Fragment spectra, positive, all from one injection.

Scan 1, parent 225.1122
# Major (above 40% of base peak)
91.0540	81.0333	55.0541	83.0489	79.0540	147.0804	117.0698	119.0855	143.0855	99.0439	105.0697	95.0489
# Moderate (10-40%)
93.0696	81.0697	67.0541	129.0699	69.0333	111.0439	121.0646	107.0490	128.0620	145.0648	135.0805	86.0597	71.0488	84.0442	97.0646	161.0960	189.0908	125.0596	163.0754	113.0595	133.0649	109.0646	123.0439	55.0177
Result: The ion is C12H17O4+. tR 526 s.
Assigned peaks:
m/z 189.0908 C12H13O2+ (2 H2O lost)
m/z 163.0754 C10H11O2+ (C2H6O2 lost)
m/z 161.0960 C11H13O+ (CH2O2 + H2O lost)
m/z 147.0804 C10H11O+ (C2H6O3 lost)
m/z 145.0648 C10H9O+ (C2H8O3 lost)
m/z 143.0855 C11H11+ (CH6O4 lost)
m/z 135.0805 C9H11O+ (C3H6O3 lost)
m/z 133.0649 C9H9O+ (C3H8O3 lost)
m/z 129.0699 C10H9+ (C2H8O4 lost)
m/z 128.0620 C10H8+•
m/z 125.0596 C7H9O2+
m/z 123.0439 C7H7O2+
m/z 121.0646 C8H9O+
m/z 119.0855 C9H11+
m/z 117.0698 C9H9+
m/z 113.0595 C6H9O2+
m/z 111.0439 C6H7O2+
m/z 109.0646 C7H9O+
m/z 107.0490 C7H7O+
m/z 105.0697 C8H9+
m/z 99.0439 C5H7O2+
m/z 97.0646 C6H9O+
m/z 95.0489 C6H7O+
m/z 93.0696 C7H9+
m/z 91.0540 C7H7+
m/z 83.0489 C5H7O+
m/z 81.0697 C6H9+
m/z 81.0333 C5H5O+
m/z 79.0540 C6H7+
m/z 71.0488 C4H7O+
m/z 69.0333 C4H5O+
m/z 67.0541 C5H7+
m/z 55.0541 C4H7+
m/z 55.0177 C3H3O+

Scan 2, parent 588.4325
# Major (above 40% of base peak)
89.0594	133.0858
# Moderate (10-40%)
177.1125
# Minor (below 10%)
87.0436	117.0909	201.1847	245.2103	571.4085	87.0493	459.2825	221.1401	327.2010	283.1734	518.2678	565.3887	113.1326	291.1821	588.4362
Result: Likely formula C28H58O11 ([M+NH4]+, ion C28H62NO11+). Likely class: Organooxygen compounds. tR 563 s.
Structure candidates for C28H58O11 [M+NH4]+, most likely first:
CCCCCCCCOCCOCCOCCOCCOCCOCCOCCOCCOCCOCCO 35%
CCCCC(CC)COCCOCCOCCOCCOCCOCCOCCOCCOCCOCCO 7%
other 58%
Assigned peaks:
m/z 588.4362 precursor
m/z 245.2103 C14H29O3+
m/z 201.1847 C12H25O2+
m/z 177.1125 C8H17O4+
m/z 117.0909 C6H13O2+
m/z 89.0594 C4H9O2+
m/z 87.0436 C4H7O2+

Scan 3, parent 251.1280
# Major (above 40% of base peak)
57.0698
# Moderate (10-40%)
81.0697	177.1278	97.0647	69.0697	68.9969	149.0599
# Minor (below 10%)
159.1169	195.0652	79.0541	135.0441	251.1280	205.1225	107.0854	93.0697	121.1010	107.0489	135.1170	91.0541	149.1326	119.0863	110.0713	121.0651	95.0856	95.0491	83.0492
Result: Likely formula C14H18O4 ([M+H]+, ion C14H19O4+). tR 557 s.
Structure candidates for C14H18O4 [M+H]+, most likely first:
3,6-ditert-butylfuro[3,2-b]furan-2,5-dione, CC(C)(C)C1=C2OC(=O)C(C(C)(C)C)=C2OC1=O 10%
1,4-ditert-butylfuro[3,4-c]furan-3,6-dione, CC(C)(C)C1=C2C(=O)OC(C(C)(C)C)=C2C(=O)O1 7%
C=CC1(C)COC(=O)C12OC(C(C)CC)=CC2=O 6%
other 77%
Assigned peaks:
m/z 251.1280 precursor
m/z 205.1225 C13H17O2+ (CH2O2 lost)
m/z 195.0652 C10H11O4+ (C4H8 lost)
m/z 177.1278 C12H17O+ (C2H2O3 lost)
m/z 159.1169 C12H15+ (C2H4O4 lost)
m/z 149.0599 C9H9O2+
m/z 135.0441 C8H7O2+
m/z 107.0854 C8H11+
m/z 97.0647 C6H9O+
m/z 81.0697 C6H9+
m/z 79.0541 C6H7+
m/z 69.0697 C5H9+
m/z 68.9969 C3HO2+
m/z 57.0698 C4H9+

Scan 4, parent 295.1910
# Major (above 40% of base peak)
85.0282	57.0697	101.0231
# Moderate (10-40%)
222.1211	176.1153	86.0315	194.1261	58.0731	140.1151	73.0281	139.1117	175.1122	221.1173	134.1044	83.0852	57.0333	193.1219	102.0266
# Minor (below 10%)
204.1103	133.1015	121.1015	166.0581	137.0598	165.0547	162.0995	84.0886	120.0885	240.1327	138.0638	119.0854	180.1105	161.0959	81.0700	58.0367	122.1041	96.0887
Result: The ion is C17H27O4+. tR 549 s.
Structure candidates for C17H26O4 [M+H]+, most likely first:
Embelin, CCCCCCCCCCCC1=C(O)C(=O)C=C(O)C1=O 8%
Emberine, CCCCCCCCCCCC1=C(O)C(O)=CC(=O)C1=O 5%
Myrsinone, CCCCCCCCCCCC1=CC(=O)C(O)=C(O)C1=O 4%
other 83%
Assigned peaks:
m/z 221.1173 C13H17O3+ (C4H10O lost)
m/z 193.1219 C12H17O2+
m/z 175.1122 C12H15O+
m/z 165.0547 C9H9O3+
m/z 161.0959 C11H13O+
m/z 139.1117 C9H15O+
m/z 137.0598 C8H9O2+
m/z 121.1015 C9H13+
m/z 119.0854 C9H11+
m/z 101.0231 C4H5O3+
m/z 85.0282 C4H5O2+
m/z 83.0852 C6H11+
m/z 81.0700 C6H9+
m/z 73.0281 C3H5O2+
m/z 57.0697 C4H9+
m/z 57.0333 C3H5O+

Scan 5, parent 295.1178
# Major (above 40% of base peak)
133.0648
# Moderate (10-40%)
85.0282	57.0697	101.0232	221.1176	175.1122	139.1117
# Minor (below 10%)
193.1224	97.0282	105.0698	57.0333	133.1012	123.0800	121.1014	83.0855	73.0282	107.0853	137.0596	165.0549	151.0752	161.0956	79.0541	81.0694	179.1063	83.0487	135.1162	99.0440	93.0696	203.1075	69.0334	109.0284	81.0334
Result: The ion is C15H19O6+. Possibly formed in the source. tR 552 s.
Assigned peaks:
m/z 221.1176 C13H17O3+ (C2H2O3 lost)
m/z 193.1224 C12H17O2+
m/z 175.1122 C12H15O+
m/z 165.0549 C9H9O3+
m/z 139.1117 C9H15O+
m/z 137.0596 C8H9O2+
m/z 133.0648 C9H9O+
m/z 123.0800 C8H11O+
m/z 121.1014 C9H13+
m/z 107.0853 C8H11+
m/z 105.0698 C8H9+
m/z 101.0232 C4H5O3+
m/z 97.0282 C5H5O2+
m/z 85.0282 C4H5O2+
m/z 83.0855 C6H11+
m/z 73.0282 C3H5O2+
m/z 57.0697 C4H9+
m/z 57.0333 C3H5O+

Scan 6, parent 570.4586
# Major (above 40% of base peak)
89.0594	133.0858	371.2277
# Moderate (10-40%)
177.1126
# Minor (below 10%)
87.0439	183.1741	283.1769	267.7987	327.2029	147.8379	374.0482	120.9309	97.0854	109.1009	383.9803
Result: Likely formula C29H60O9 ([M+NH4]+, ion C29H64NO9+). Likely class: Organooxygen compounds. tR 548 s.
Structure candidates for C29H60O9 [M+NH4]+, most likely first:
CCCCCCCCCCCC(C)OCCOCCOCCOCCOCCOCCOCCOCCO 26%
CCCCCCCCCCCCCOCCOCCOCCOCCOCCOCCOCCOCCO 14%
CCCCCCCCCCC(CC)OCCOCCOCCOCCOCCOCCOCCOCCO (in silico) 4%
CCCCCCC(CCCCCC)OCCOCCOCCOCCOCCOCCOCCOCCO (in silico) 3%
other 53%
Assigned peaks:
m/z 371.2277 C16H35O9+
m/z 183.1741 C12H23O+
m/z 177.1126 C8H17O4+
m/z 89.0594 C4H9O2+
m/z 87.0439 C4H7O2+

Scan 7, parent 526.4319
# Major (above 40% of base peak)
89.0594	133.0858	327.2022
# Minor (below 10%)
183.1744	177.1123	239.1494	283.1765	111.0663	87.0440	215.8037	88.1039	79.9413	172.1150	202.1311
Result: Likely formula C27H56O8 ([M+NH4]+, ion C27H60NO8+). Likely class: Organooxygen compounds. tR 552 s.
Structure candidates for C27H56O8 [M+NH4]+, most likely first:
CCCCCCCCCCCCCOCCOCCOCCOCCOCCOCCOCCO 19%
CCCCCCCCCCCC(C)OCCOCCOCCOCCOCCOCCOCCO (in silico) 10%
other 71%
Assigned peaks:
m/z 239.1494 C10H23O6+
m/z 183.1744 C12H23O+

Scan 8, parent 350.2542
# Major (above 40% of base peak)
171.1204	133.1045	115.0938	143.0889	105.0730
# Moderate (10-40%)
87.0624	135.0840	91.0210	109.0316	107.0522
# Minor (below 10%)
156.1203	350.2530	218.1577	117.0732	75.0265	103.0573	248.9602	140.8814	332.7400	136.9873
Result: Not annotated. tR 544 s.

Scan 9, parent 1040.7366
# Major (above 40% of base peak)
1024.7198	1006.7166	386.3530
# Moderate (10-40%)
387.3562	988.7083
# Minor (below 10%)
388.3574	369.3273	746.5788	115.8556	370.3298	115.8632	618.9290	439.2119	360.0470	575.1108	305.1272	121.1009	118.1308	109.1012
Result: No annotation. tR 519 s.

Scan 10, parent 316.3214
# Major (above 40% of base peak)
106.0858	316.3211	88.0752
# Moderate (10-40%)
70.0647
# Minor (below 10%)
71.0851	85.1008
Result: The ion is C19H42NO2+. tR 556 s.
Assigned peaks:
m/z 316.3211 precursor
m/z 85.1008 C6H13+
m/z 71.0851 C5H11+

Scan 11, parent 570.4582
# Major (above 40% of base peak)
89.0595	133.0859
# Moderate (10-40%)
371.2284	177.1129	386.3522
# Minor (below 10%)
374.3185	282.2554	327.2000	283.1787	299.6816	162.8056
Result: Likely formula C29H60O9 ([M+NH4]+, ion C29H64NO9+). Likely class: Organooxygen compounds. tR 525 s.
Structure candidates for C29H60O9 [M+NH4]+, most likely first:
CCCCCCCCCCCC(C)OCCOCCOCCOCCOCCOCCOCCOCCO 26%
CCCCCCCCCCCCCOCCOCCOCCOCCOCCOCCOCCOCCO 14%
CCCCCCCCCCC(CC)OCCOCCOCCOCCOCCOCCOCCOCCO (in silico) 4%
CCCCCCC(CCCCCC)OCCOCCOCCOCCOCCOCCOCCOCCO (in silico) 3%
other 53%
Assigned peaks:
m/z 327.2000 C14H31O8+
m/z 89.0595 C4H9O2+

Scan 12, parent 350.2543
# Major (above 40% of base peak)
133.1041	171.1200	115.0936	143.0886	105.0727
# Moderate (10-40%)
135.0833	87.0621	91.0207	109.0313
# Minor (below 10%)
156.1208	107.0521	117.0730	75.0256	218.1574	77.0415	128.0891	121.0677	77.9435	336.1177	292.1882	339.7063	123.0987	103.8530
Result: Unknown. tR 547 s.

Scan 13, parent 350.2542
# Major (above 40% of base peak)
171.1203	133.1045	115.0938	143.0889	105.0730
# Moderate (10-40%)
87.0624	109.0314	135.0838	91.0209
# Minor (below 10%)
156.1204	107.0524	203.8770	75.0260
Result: Unknown. tR 537 s.

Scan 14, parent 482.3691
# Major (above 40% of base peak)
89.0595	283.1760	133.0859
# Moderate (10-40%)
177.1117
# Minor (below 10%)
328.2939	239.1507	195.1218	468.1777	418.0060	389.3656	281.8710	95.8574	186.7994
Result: Likely formula C24H48O8 ([M+NH4]+, ion C24H52NO8+). tR 531 s.
Assigned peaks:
m/z 195.1218 C8H19O5+
m/z 177.1117 C8H17O4+
m/z 89.0595 C4H9O2+

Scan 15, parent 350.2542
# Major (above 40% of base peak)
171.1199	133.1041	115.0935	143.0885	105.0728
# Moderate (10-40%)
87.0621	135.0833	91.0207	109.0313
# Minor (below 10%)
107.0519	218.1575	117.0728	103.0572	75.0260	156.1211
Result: Unknown. tR 551 s.

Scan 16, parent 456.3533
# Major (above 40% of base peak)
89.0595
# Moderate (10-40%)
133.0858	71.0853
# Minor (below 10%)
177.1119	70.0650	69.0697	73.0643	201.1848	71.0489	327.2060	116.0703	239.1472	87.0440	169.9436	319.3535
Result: Likely formula C22H46O8 ([M+NH4]+, ion C22H50NO8+). Likely class: Organooxygen compounds. tR 562 s.
Structure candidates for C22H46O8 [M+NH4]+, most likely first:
CCCCCCCCOCCOCCOCCOCCOCCOCCOCCO 47%
CCCCC(CC)COCCOCCOCCOCCOCCOCCOCCO 9%
other 44%
Assigned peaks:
m/z 201.1848 C12H25O2+
m/z 177.1119 C8H17O4+
m/z 89.0595 C4H9O2+
m/z 73.0643 C4H9O+
m/z 71.0853 C5H11+
m/z 71.0489 C4H7O+
m/z 69.0697 C5H9+

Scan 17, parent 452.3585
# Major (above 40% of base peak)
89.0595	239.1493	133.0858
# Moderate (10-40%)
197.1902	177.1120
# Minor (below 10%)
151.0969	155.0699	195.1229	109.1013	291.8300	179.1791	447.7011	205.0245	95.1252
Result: Likely formula C23H46O7 ([M+NH4]+, ion C23H50NO7+). tR 561 s.
Assigned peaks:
m/z 239.1493 C10H23O6+
m/z 197.1902 C13H25O+
m/z 195.1229 C8H19O5+
m/z 179.1791 C13H23+
m/z 177.1120 C8H17O4+
m/z 155.0699 C8H11O3+
m/z 151.0969 C6H15O4+
m/z 109.1013 C8H13+
m/z 89.0595 C4H9O2+

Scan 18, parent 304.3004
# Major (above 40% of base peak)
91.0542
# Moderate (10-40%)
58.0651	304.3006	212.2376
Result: Benzododecinium, CCCCCCCCCCCC[N+](C)(C)Cc1ccccc1 or a close isomer (C21H38N, [M]+). tR 561 s.
Structure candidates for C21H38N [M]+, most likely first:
Benzododecinium, CCCCCCCCCCCC[N+](C)(C)Cc1ccccc1 97%
other 3%
Assigned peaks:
m/z 304.3006 precursor
m/z 212.2376 C14H30N+ (C7H8 lost)
m/z 91.0542 C7H7+
m/z 58.0651 C3H8N+

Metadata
Sample origin: Amycolatopsis japonicum
Mass spectrometer: Orbitrap ID-X
Preparation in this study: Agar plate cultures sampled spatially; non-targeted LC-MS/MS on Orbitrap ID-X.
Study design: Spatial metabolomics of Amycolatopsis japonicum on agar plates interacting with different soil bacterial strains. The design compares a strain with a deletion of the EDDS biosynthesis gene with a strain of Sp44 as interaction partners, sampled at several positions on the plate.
Setting: agar plate
Dataset: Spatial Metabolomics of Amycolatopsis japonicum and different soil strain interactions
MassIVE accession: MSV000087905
